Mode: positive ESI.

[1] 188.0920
Strong (above 25% of base peak): 114.0551 [C5H8NO2+ loss of C3H6O2],128.0707 [C6H10NO2+ loss of C2H4O2],146.0814 [C6H12NO3+ loss of C2H2O],156.0657 [C7H10NO3+ loss of CH4O]
Weak (below 25%): 82.0290,82.0653,83.0495 [C5H7O+],84.0446 [C4H6NO+],86.0601 [C4H8NO+],96.0445 [C5H6NO+ loss of C3H8O3],97.0285,98.0600,100.0393,106.0865,110.0602 [C6H8NO+ loss of C2H6O3],111.0442 [C6H7O2+ loss of C2H7NO2],115.0587,124.0757,126.0552 [C6H8NO2+ loss of C2H6O2],129.0548 [C6H9O3+ loss of C2H5NO],142.0503,142.0866 [C7H12NO2+ loss of CH2O2],152.0707,170.0814 [C8H12NO3+ loss of H2O],188.0920 [precursor]
Interpretation: The ion is C8H14NO4+. Class: Organooxygen compounds. Estimated probability 1.00. Retention 1.4 min.

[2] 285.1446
Strong (above 25% of base peak): 197.0923 [C9H13N2O3+ loss of C4H8O2],285.1436 [precursor]
Weak (below 25%): 86.0060,110.0713,138.0547 [C7H8NO2+],195.1131 [C10H15N2O2+ loss of C3H6O3],198.0696,225.1251,226.1315 [C11H18N2O3+•],239.1036 [C11H15N2O4+ loss of C2H6O],241.0818 [C10H13N2O5+ loss of C3H8],245.1134,267.1001,267.1340 [C13H19N2O4+ loss of H2O],270.1212 [C12H18N2O5+•]
Interpretation: Palythene, C13H20N2O5, [M+H]+, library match (level 2). SMILES CC=CNC1=C(OC)C(=NCC(=O)O)CC(O)(CO)C1 The isomer CCC=NC1=C(OC)C(=NCC(=O)O)CC(O)(CO)C1 fits about as well. Class: Organic acids and derivatives > Carboxylic acids and derivatives. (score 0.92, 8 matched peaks). Retention 1.4 min.

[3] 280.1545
Strong (above 25% of base peak): 280.1549 [precursor]
Weak (below 25%): 111.0442 [C6H7O2+],113.0600 [C6H9O2+],149.0232 [C8H5O3+],194.1179 [C11H16NO2+ loss of C4H6O2],216.1041,216.1382 [C14H18NO+ loss of CH2O2 + H2O],220.0968 [C12H14NO3+ loss of C3H8O],220.1341 [C13H18NO2+ loss of C2H4O2],234.1499 [C14H20NO2+ loss of CH2O2],236.1646 [C14H22NO2+ loss of CO2],244.1348,248.0913,262.1096,262.1451 [C15H20NO3+ loss of H2O],263.1032
Interpretation: The ion is C15H22NO4+. Estimated probability 0.99. Retention 1.5 min.

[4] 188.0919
Strong (above 25% of base peak): 114.0551 [C5H8NO2+ loss of C3H6O2],128.0707 [C6H10NO2+ loss of C2H4O2],146.0813 [C6H12NO3+ loss of C2H2O],156.0656 [C7H10NO3+ loss of CH4O]
Weak (below 25%): 82.0289,83.0495 [C5H7O+],83.0857,84.0445 [C4H6NO+],86.0602 [C4H8NO+],96.0444 [C5H6NO+ loss of C3H8O3],97.0285,98.0600,106.0864 [C4H12NO2+ loss of C4H2O2],110.0603,111.0441 [C6H7O2+ loss of C2H7NO2],115.0585,124.0760,126.0552 [C6H8NO2+ loss of C2H6O2],129.0548 [C6H9O3+ loss of C2H5NO],142.0500 [C6H8NO3+ loss of C2H6O],142.0863 [C7H12NO2+ loss of CH2O2],152.0709,170.0813 [C8H12NO3+ loss of H2O],188.0918 [precursor]
Interpretation: The ion is C8H14NO4+. Class: Organooxygen compounds. Estimated probability 1.00. Retention 1.5 min.

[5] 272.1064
Strong (above 25% of base peak): 213.0696 [C9H13N2O2S+ loss of C2H5NO],230.0963 [C9H16N3O2S+ loss of C2H2O],272.1066 [precursor]
Weak (below 25%): 93.0704,100.0758 [C5H10NO+],109.0763 [C6H9N2+],122.0714 [C6H8N3+],123.0797,125.0710,127.0329 [C5H7N2S+],129.0481 [C5H9N2S+],137.0601,140.0342,141.0481 [C6H9N2S+],142.0563,150.0666,153.0477,164.0822 [C8H10N3O+],170.0750 [C7H12N3S+],171.0583,180.0664,181.0434 [C8H9N2OS+ loss of C3H9NO2],182.0928 [C8H12N3O2+ loss of C3H6OS],192.0778 [C9H10N3O2+ loss of C2H8OS],212.0855 [C9H14N3OS+ loss of C2H4O2],224.1031 [C10H14N3O3+ loss of CH4S],227.1037,227.1759,240.0805 [C10H14N3O2S+ loss of CH4O],254.1025,254.1402
Interpretation: C11H18N3O3S+; most likely C11H17N3O3S as [M+H]+. No structure assigned. Class: Carboxylic acids and derivatives. Estimated probability 0.99. Retention 1.5 min.
Possible structures for C11H17N3O3S [M+H]+ (probability): COC(=O)C(Cc1c(SC)ncn1C)NC(C)=O (in silico) (11%); something else (89%)

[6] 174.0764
Strong (above 25% of base peak): 128.0708 [C6H10NO2+ loss of CH2O2],132.0657 [C5H10NO3+ loss of C2H2O],156.0658 [C7H10NO3+ loss of H2O]
Weak (below 25%): 82.0290,86.0602 [C4H8NO+ loss of C3H4O3],88.0759 [C4H10NO+ loss of C3H2O3],96.0445 [C5H6NO+ loss of C2H6O3],98.0602 [C5H8NO+ loss of C2H4O3],100.0394 [C4H6NO2+ loss of C3H6O2],114.0552 [C5H8NO2+ loss of C2H4O2],117.0549,142.0502 [C6H8NO3+ loss of CH4O],174.0768 [precursor]
Interpretation: C7H12NO4+; most likely C7H11NO4 as [M+H]+. No structure assigned. Class: Carboxylic acids and derivatives. Estimated probability 1.00. Retention 1.6 min.

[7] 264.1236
Strong (above 25% of base peak): 264.1238 [precursor]
Weak (below 25%): 84.0446 [C4H6NO+],88.0220,100.0755 [C5H10NO+],110.0601 [C6H8NO+],111.0443 [C6H7O2+],112.0761 [C6H10NO+],113.0598 [C6H9O2+],126.0554 [C6H8NO2+],128.0706 [C6H10NO2+],134.0968 [C9H12N+],137.0240 [C7H5O3+],138.0555 [C7H8NO2+],156.0657 [C7H10NO3+],160.1129 [C11H14N+],168.0662 [C8H10NO3+ loss of C6H8O],170.0816 [C8H12NO3+ loss of C6H6O],178.0871 [C10H12NO2+ loss of C4H6O2],179.0341 [C9H7O4+ loss of C5H11N],190.0861 [C11H12NO2+ loss of C3H6O2],200.1078 [C13H14NO+ loss of CH2O2 + H2O],200.1436,202.1232 [C13H16NO+ loss of CH2O3],204.1026 [C12H14NO2+ loss of C2H4O2],204.1392,214.1083 [C10H16NO4+ loss of C4H2],218.1171 [C13H16NO2+ loss of CH2O2],220.0970 [C12H14NO3+ loss of C2H4O],220.1337 [C13H18NO2+ loss of CO2],228.1022 [C14H14NO2+ loss of 2 H2O],232.0990,232.1188,236.1285 [C13H18NO3+ loss of CO],246.1124 [C14H16NO3+ loss of H2O],246.1502,247.1078
Interpretation: The ion is C14H18NO4+. Estimated probability 1.00. Retention 1.6 min.

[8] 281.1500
Strong (above 25% of base peak): 281.1513 [precursor]
Weak (below 25%): 83.0492 [C5H7O+],95.0493,105.0703,107.0856,109.0650,111.0441 [C6H7O2+],115.0329,119.0856 [C9H11+],121.1010,122.0716,123.0796,125.0601,133.1016,134.0968 [C9H12N+],147.0808,147.1163,149.0960,157.1016,159.0807,175.0759 [C11H11O2+],175.1122,177.0913,189.1276 [C13H17O+ loss of CH4N2O3],219.1148,219.1502 [C13H19N2O+ loss of CH2O3],221.0830,235.1086 [C12H15N2O3+ loss of C2H6O],235.1329,237.1246 [C12H17N2O3+ loss of C2H4O],245.0091,245.1296 [C14H17N2O2+ loss of 2 H2O],263.1035,263.1394 [C14H19N2O3+ loss of H2O],264.0884,264.1259
Interpretation: The ion is C14H21N2O4+. Estimated probability 0.95. Retention 1.7 min.

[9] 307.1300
Strong (above 25% of base peak): 307.1294 [precursor]
Weak (below 25%): 95.0494 [C6H7O+],95.0858 [C7H11+],96.0443 [C5H6NO+],99.0444 [C5H7O2+],111.0442 [C6H7O2+],123.0805 [C8H11O+],125.0600 [C7H9O2+],131.0861 [C10H11+],145.1012 [C11H13+],151.0752 [C9H11O2+],157.1013 [C12H13+],159.0807 [C11H11O+],159.1172 [C12H15+],161.0963 [C11H13O+],173.0967 [C12H13O+],173.1326 [C13H17+],175.1119 [C12H15O+],177.0906 [C11H13O2+],187.1123 [C13H15O+],191.1057,192.1021 [C11H14NO2+],201.1277 [C14H17O+],215.1070 [C14H15O2+ loss of CH4N2O3],229.1232,243.0843,243.1379,245.1301,246.1124 [C14H16NO3+ loss of CH3NO2],247.1079 [C13H15N2O3+ loss of C2H4O2],261.1229 [C14H17N2O3+ loss of CH2O2],263.1394 [C14H19N2O3+ loss of CO2],271.1082 [C15H15N2O3+ loss of 2 H2O],289.0826,289.1185 [C15H17N2O4+ loss of H2O],289.1521
Interpretation: The ion is C15H19N2O5+. Estimated probability 1.00. Retention 1.7 min.

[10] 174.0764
Strong (above 25% of base peak): 128.0708 [C6H10NO2+ loss of CH2O2],132.0657 [C5H10NO3+ loss of C2H2O],156.0657 [C7H10NO3+ loss of H2O]
Weak (below 25%): 82.0290,86.0602 [C4H8NO+ loss of C3H4O3],88.0759 [C4H10NO+ loss of C3H2O3],96.0445 [C5H6NO+ loss of C2H6O3],98.0603,100.0394 [C4H6NO2+ loss of C3H6O2],114.0551 [C5H8NO2+ loss of C2H4O2],117.0548 [C5H9O3+ loss of C2H3NO],142.0501 [C6H8NO3+ loss of CH4O],174.0769 [precursor]
Interpretation: C7H12NO4+; most likely C7H11NO4 as [M+H]+. No structure assigned. Class: Carboxylic acids and derivatives. Estimated probability 1.00. Retention 1.7 min.

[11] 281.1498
Strong (above 25% of base peak): 263.1396 [C14H19N2O3+ loss of H2O],281.1510 [precursor]
Weak (below 25%): 95.0492,99.0441,107.0854,111.0441,115.0324,119.0852,121.0651,122.0717,123.0797 [C8H11O+],133.0648,133.1016,135.0805,136.0759,147.1168,151.0755,161.0598,168.0654,175.0754,175.1124 [C12H15O+],178.0869,189.0912 [C12H13O2+ loss of C2H8N2O2],203.1068,217.1219,218.0812,219.1140 [C12H15N2O2+ loss of C2H6O2],219.1486,221.1300,235.1081 [C12H15N2O3+ loss of C2H6O],235.1307,236.0918,245.1291 [C14H17N2O2+ loss of 2 H2O],263.1033,264.0864,264.1249
Interpretation: The ion is C14H21N2O4+. Estimated probability 1.00. Retention 1.8 min.

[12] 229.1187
Strong (above 25% of base peak): 114.0552 [C5H8NO2+],127.0868 [C6H11N2O+],229.1193 [precursor]
Weak (below 25%): 129.1026,151.0395,185.0928 [C8H13N2O3+ loss of C2H4O]
Interpretation: C10H17N2O4+; most likely C10H16N2O4 as [M+H]+. No structure assigned. Class: Carboxylic acids and derivatives. Estimated probability 0.90. Retention 1.8 min.
Possible structures for C10H16N2O4 [M+H]+ (probability): 1,2-dimorpholin-4-ylethane-1,2-dione, O=C(C(=O)N1CCOCC1)N1CCOCC1 (10%); something else (90%)

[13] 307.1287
Strong (above 25% of base peak): 307.1297 [precursor]
Weak (below 25%): 79.0548 [C6H7+],85.0286 [C4H5O2+],95.0492 [C6H7O+],97.0286 [C5H5O2+],99.0441 [C5H7O2+],105.0704 [C8H9+],111.0440 [C6H7O2+],121.1016 [C9H13+],123.0809 [C8H11O+],133.0652 [C9H9O+],145.1013 [C11H13+],157.1016 [C12H13+],159.1176 [C12H15+],161.0965 [C11H13O+],171.1179 [C13H15+],191.0701 [C11H11O3+],200.1077 [C13H14NO+],201.1042,201.1278 [C14H17O+],215.1431,218.1175 [C13H16NO2+ loss of C2H3NO3],231.1133 [C13H15N2O2+ loss of C2H4O3],243.1126 [C14H15N2O2+ loss of CH2O2 + H2O],243.1375,244.0976 [C14H14NO3+ loss of CH5NO2],245.1285 [C14H17N2O2+ loss of CH2O3],247.1087 [C13H15N2O3+ loss of C2H4O2],261.0879 [C13H13N2O4+ loss of C2H6O],261.1218,263.1403 [C14H19N2O3+ loss of CO2],271.1074 [C15H15N2O3+ loss of 2 H2O],289.0816,289.1183 [C15H17N2O4+ loss of H2O],289.1528,290.1040
Interpretation: The ion is C15H19N2O5+. Estimated probability 1.00. Retention 1.8 min.

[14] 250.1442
Strong (above 25% of base peak): 250.1430 [precursor]
Weak (below 25%): 88.0214,98.0598 [C5H8NO+],99.0436 [C5H7O2+],111.0435 [C6H7O2+],126.0545 [C6H8NO2+],140.0700 [C7H10NO2+],141.0545 [C7H9O3+],154.0866 [C8H12NO2+ loss of C6H8O],160.1116 [C11H14N+ loss of C3H6O3],161.0808,162.0908 [C10H12NO+ loss of C4H8O2],168.0656 [C8H10NO3+ loss of C6H10],176.1065 [C11H14NO+ loss of C3H6O2],182.0808 [C9H12NO3+ loss of C5H8],186.0909 [C12H12NO+ loss of C2H8O2],188.1066 [C12H14NO+ loss of C2H6O2],188.1258,188.1424,190.0859 [C11H12NO2+ loss of C3H8O],190.1223 [C12H16NO+ loss of C2H4O2],192.1016 [C11H14NO2+ loss of C3H6O],204.1023 [C12H14NO2+ loss of C2H6O],204.1379 [C13H18NO+ loss of CH2O2],206.1172 [C12H16NO2+ loss of C2H4O],208.0967 [C11H14NO3+ loss of C3H6],214.1235 [C14H16NO+ loss of 2 H2O],218.0566,218.0812,218.1012,232.0967,232.1338 [C14H18NO2+ loss of H2O],232.1691
Interpretation: The ion is C14H20NO3+. Estimated probability 1.00. Retention 1.8 min.

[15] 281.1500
Strong (above 25% of base peak): 263.1395 [C14H19N2O3+ loss of H2O],281.1507 [precursor]
Weak (below 25%): 97.0650,107.0858,109.0650,119.0852,122.0717,123.0793,136.0759 [C8H10NO+],147.0918,161.0962,165.0775,175.0753,175.1118,189.0909,191.1194,192.1020,193.0982,219.1149,219.1502 [C13H19N2O+ loss of CH2O3],220.0975,235.1120,235.1453 [C13H19N2O2+ loss of CH2O2],236.0919,237.1239,245.1292 [C14H17N2O2+ loss of 2 H2O],263.1031,264.0859,264.1260
Interpretation: The ion is C14H21N2O4+. Estimated probability 1.00. Retention 1.9 min.

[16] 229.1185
Strong (above 25% of base peak): 114.0552 [C5H8NO2+],229.1192 [precursor]
Weak (below 25%): 127.0868 [C6H11N2O+],151.0396,185.0923
Interpretation: C10H17N2O4+; most likely C10H16N2O4 as [M+H]+. No structure assigned. Class: Carboxylic acids and derivatives. Estimated probability 0.91. Retention 1.9 min.
Possible structures for C10H16N2O4 [M+H]+ (probability): 1,2-dimorpholin-4-ylethane-1,2-dione, O=C(C(=O)N1CCOCC1)N1CCOCC1 (11%); something else (89%)

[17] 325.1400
Strong (above 25% of base peak): 307.1290 [C15H19N2O5+ loss of H2O],325.1404 [precursor]
Weak (below 25%): 84.0810 [C5H10N+],109.0649 [C7H9O+],110.0602 [C6H8NO+],119.0859 [C9H11+],121.0648 [C8H9O+],124.0759 [C7H10NO+],140.0707 [C7H10NO2+],161.0964 [C11H13O+],162.0913 [C10H12NO+],168.0659 [C8H10NO3+],171.1173 [C13H15+],176.0707 [C10H10NO2+],189.0909 [C12H13O2+],191.0699 [C11H11O3+],191.1063 [C12H15O2+],201.0907 [C13H13O2+],215.1070 [C14H15O2+],218.1178 [C13H16NO2+],220.0978 [C12H14NO3+],234.1145,237.0877 [C11H13N2O4+ loss of C4H8O2],246.1125 [C14H16NO3+ loss of CH5NO3],247.1076 [C13H15N2O3+ loss of C2H6O3],261.1244 [C14H17N2O3+ loss of CH2O2 + H2O],262.1093,263.1389 [C14H19N2O3+ loss of CH2O3],279.0953,279.1340 [C14H19N2O4+ loss of CH2O2],289.0843,289.1178 [C15H17N2O4+ loss of 2 H2O],290.1031 [C15H16NO5+ loss of H2O + NH3],307.0919,307.1689,308.1146
Interpretation: The ion is C15H21N2O6+. Estimated probability 0.99. Retention 1.9 min.

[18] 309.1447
Strong (above 25% of base peak): 291.1338 [C15H19N2O4+ loss of H2O],309.1452 [precursor]
Weak (below 25%): 95.0491 [C6H7O+],119.0858 [C9H11+],124.0762 [C7H10NO+],124.1122 [C8H14N+],137.0602 [C8H9O2+],140.0712 [C7H10NO2+],147.0805 [C10H11O+],151.0755 [C9H11O2+],159.0809 [C11H11O+],161.0964 [C11H13O+],173.0958 [C12H13O+],175.0760 [C11H11O2+],175.1120 [C12H15O+],176.1072 [C11H14NO+],184.1330 [C10H18NO2+],185.0961 [C13H13O+],189.0914 [C12H13O2+],202.0862 [C12H12NO2+],203.1065 [C13H15O2+],220.0974 [C12H14NO3+ loss of C3H7NO2],245.1267,246.0760 [C13H12NO4+ loss of C2H9NO],247.1077 [C13H15N2O3+ loss of C2H6O2],263.1023 [C13H15N2O4+ loss of C2H6O],263.1421,265.1550 [C14H21N2O3+ loss of CO2],273.0877,273.1237 [C15H17N2O3+ loss of 2 H2O],274.0714,274.1077 [C15H16NO4+ loss of H2O + NH3],291.0975,291.1660,292.0802,292.1194 [C15H18NO5+ loss of NH3]
Interpretation: The ion is C15H21N2O5+. Estimated probability 0.98. Retention 1.9 min.

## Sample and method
Source given for the study: environmental samples
Instrument: Q Exactive
Preparation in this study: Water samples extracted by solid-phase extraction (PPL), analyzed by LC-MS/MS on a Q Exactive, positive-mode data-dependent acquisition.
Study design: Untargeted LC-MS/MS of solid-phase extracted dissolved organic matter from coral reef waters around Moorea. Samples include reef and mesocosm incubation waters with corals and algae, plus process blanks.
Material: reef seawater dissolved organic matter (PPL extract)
Setting: coral reef, Moorea
Extract: solid-phase extraction (PPL)
Title: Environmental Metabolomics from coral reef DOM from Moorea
